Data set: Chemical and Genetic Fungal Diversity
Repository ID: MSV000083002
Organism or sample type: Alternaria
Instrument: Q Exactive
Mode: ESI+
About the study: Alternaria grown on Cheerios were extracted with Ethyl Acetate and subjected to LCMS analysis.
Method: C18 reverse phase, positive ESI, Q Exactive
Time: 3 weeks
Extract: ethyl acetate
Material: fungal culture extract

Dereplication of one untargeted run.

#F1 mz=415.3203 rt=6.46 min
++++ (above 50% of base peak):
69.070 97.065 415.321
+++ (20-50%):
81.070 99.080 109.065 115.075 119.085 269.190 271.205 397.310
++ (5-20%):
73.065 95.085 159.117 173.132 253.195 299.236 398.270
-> Ion formula C27H43O3+; adduct and structure open. Likely class: Steroids and steroid derivatives.

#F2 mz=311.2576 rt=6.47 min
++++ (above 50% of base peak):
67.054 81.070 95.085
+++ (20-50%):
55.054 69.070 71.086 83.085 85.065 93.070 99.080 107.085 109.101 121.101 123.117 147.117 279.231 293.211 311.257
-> Main product ions: 95.085 C7H11+, 81.070 C6H9+, 67.054 C5H7+. Ion formula C19H35O3+; adduct and structure open.

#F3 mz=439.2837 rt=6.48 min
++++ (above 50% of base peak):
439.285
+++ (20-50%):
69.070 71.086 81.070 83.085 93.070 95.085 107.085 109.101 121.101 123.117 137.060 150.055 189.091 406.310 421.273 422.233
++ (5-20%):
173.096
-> Ion formula C28H39O4+; adduct and structure open.

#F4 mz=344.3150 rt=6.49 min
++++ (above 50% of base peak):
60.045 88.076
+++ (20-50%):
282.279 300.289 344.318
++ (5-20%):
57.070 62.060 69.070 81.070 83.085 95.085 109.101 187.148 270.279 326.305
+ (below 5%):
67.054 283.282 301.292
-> Ion formula C20H42NO3+; adduct and structure open.
Chance of each structure for C20H41NO3 [M+H]+: 4-(hydroxymethyl)-2-methyl-6-tetradecyl-1,3-oxazinan-5-ol, CCCCCCCCCCCCCCC1OC(C)NC(CO)C1O, p=0.39 | other, p=0.61

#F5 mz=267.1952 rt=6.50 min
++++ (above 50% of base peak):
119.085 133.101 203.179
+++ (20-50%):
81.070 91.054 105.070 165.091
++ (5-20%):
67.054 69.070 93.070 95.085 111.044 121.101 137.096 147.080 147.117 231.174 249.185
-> Ion formula C16H27O3+; adduct and structure open.

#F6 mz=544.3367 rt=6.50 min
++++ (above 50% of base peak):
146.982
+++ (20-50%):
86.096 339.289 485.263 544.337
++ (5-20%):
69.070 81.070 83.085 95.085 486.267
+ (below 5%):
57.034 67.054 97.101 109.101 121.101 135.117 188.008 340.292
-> Fragments: 485.263 C23H43NaO7P+, 146.982 C2H5NaO4P+. [M+Na]+ of LPC 18:1, C26H52NO7P.

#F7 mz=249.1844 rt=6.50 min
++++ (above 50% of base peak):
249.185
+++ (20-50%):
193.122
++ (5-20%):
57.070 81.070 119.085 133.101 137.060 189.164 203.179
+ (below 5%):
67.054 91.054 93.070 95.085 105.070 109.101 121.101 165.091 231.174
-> Ion formula C16H25O2+; adduct and structure open. Possibly an in-source product of F5.

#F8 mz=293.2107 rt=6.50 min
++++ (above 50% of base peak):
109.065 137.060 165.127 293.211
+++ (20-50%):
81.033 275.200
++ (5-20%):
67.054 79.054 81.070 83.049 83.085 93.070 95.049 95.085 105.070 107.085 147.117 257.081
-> Peaks explained: 137.060 C8H9O2+, 109.065 C7H9O+. Ion formula C18H29O3+; adduct and structure open.

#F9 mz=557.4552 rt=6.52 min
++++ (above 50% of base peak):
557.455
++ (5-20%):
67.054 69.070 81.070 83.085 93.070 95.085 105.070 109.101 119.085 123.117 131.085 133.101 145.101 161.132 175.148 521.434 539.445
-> Ion formula C36H61O4+; adduct and structure open. Likely class: Fatty Acyls.

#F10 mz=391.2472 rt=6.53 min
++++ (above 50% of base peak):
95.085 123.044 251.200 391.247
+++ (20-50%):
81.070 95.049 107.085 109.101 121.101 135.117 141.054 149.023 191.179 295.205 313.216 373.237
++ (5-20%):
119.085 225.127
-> Ion formula C23H35O5+; adduct and structure open. Likely class: Prenol lipids.

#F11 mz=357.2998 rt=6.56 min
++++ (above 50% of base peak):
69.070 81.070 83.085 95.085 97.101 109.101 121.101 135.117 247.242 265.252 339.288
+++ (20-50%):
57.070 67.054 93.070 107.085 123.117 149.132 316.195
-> Main product ions: 265.252 C18H33O+, 247.242 C18H31+, 135.117 C10H15+, 95.085 C7H11+. Lipid MG 18:1 (C21H40O4, [M+H]+), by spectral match. Compound class: monoacylglycerol.

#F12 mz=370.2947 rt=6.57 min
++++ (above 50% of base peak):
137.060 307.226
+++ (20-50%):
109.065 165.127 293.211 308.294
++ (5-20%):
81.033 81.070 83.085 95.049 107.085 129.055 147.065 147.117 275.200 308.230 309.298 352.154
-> Assigned ions: 307.226 C19H31O3+, 137.060 C8H9O2+. Ion formula C21H40NO4+; adduct and structure open.

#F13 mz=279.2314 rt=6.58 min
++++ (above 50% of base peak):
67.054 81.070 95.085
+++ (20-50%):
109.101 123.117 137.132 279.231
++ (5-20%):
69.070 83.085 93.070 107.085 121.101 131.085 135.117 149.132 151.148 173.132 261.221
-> Ion formula C18H31O2+; adduct and structure open. Likely class: Fatty Acyls.

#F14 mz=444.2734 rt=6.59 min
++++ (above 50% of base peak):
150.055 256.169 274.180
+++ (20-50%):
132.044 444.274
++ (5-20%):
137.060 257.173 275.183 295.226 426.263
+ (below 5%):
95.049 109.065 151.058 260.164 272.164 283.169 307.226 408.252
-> Fragment formulas: 274.180 C17H24NO2+, 256.169 C17H22NO+, 150.055 C8H8NO2+, 132.044 C8H6NO+. Ion formula C26H38NO5+; adduct and structure open.

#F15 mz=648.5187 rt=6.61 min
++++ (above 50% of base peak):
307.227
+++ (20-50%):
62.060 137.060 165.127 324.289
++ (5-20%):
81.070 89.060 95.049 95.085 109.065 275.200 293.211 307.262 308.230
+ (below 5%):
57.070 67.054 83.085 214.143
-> Tentative composition C39H70NO6+.

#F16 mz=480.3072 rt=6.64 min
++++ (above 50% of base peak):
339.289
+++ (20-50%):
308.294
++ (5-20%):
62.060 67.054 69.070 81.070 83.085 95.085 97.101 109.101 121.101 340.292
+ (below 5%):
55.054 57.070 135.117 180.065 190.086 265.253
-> Fragments are those of a lysophosphatidylethanolamine. Mass fits LPE 18:1, C23H46NO7P, as [M+H]+. Double-bond position and branching are not determined.

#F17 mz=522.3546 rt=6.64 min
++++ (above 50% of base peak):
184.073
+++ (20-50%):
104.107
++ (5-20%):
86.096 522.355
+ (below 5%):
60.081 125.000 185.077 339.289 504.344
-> Fragments are those of a lysophosphatidylcholine. Mass fits LPC 18:1, C26H52NO7P, as [M+H]+.

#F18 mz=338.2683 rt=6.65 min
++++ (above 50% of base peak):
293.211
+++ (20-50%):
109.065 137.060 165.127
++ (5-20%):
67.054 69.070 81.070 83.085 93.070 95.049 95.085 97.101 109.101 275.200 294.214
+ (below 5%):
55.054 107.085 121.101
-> Assigned ions: 293.211 C18H29O3+, 165.127 C11H17O+, 137.060 C8H9O2+. Ion formula C20H36NO3+; adduct and structure open.

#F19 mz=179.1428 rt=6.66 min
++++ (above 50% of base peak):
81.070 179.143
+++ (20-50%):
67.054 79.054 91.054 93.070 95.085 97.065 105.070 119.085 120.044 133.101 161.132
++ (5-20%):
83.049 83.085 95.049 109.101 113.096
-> Fragments: 95.085 C7H11+, 81.070 C6H9+, 79.054 C6H7+, 67.054 C5H7+. Ion formula C12H19O+; adduct and structure open.

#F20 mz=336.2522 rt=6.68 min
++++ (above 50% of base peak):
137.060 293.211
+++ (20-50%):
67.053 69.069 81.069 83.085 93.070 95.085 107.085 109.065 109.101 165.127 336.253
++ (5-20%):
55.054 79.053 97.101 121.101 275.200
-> Ion formula C20H34NO3+; adduct and structure open.

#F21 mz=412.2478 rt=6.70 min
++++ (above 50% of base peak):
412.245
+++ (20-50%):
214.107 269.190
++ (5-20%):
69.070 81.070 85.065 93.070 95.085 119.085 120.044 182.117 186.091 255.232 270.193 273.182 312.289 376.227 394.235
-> Not annotated.

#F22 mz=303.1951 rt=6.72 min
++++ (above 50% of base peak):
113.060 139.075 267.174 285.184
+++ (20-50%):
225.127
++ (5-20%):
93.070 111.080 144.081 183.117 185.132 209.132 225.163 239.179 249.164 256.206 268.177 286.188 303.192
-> Fragments: 285.184 C19H25O2+, 267.174 C19H23O+, 113.060 C6H9O2+. Ion formula C19H27O3+; adduct and structure open.

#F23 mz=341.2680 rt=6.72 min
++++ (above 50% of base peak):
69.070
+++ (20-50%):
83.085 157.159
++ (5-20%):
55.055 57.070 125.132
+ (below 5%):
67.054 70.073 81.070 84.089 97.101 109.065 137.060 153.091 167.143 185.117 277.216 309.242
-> Peaks explained: 157.159 C10H21O+, 83.085 C6H11+, 69.070 C5H9+. Ion C20H37O4+, likely [M+H]+ of C20H36O4; structure open.

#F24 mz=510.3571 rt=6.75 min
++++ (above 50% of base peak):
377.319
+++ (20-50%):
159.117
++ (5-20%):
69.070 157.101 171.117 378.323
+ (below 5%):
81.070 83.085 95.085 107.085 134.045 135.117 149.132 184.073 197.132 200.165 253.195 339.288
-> Tentative composition C32H48NO4+.

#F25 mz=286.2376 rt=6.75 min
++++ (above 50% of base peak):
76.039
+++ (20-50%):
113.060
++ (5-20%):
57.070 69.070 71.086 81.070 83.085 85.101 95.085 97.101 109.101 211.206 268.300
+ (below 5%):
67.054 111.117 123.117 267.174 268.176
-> Fragment formulas: 76.039 C2H6NO2+, 57.070 C4H9+. Neutral formula C16H31NO3 ([M+H]+); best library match Gly-C14:0, SMILES CCCCCCCCCCCCCC(=O)NCC(=O)O. Chain isomers are possible. Compound class: Carboxylic acids and derivatives.

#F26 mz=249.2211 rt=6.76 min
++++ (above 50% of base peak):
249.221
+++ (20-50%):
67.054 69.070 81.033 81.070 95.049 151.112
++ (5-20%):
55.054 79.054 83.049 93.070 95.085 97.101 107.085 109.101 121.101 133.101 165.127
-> Ion formula C17H29O+; adduct and structure open.

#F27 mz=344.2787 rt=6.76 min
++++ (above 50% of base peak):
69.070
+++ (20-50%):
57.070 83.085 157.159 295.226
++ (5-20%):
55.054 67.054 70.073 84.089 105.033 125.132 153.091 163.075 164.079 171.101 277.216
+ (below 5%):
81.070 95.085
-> Assigned ions: 83.085 C6H11+, 69.070 C5H9+. Ion C19H38NO4+, likely [M+NH4]+ of C19H34O4; structure open.

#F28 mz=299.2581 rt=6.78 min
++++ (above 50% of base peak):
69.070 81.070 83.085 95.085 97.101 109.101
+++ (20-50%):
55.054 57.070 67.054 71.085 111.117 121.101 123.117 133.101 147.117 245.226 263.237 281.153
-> Main product ions: 97.101 C7H13+, 83.085 C6H11+, 81.070 C6H9+, 69.070 C5H9+. Ion formula C18H35O3+; adduct and structure open.

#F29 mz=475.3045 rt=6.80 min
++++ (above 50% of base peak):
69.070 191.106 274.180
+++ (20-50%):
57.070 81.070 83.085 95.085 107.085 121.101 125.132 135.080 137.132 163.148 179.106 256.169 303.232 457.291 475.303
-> Peaks explained: 191.106 C12H15O2+, 69.070 C5H9+. Ion formula C28H43O6+; adduct and structure open.
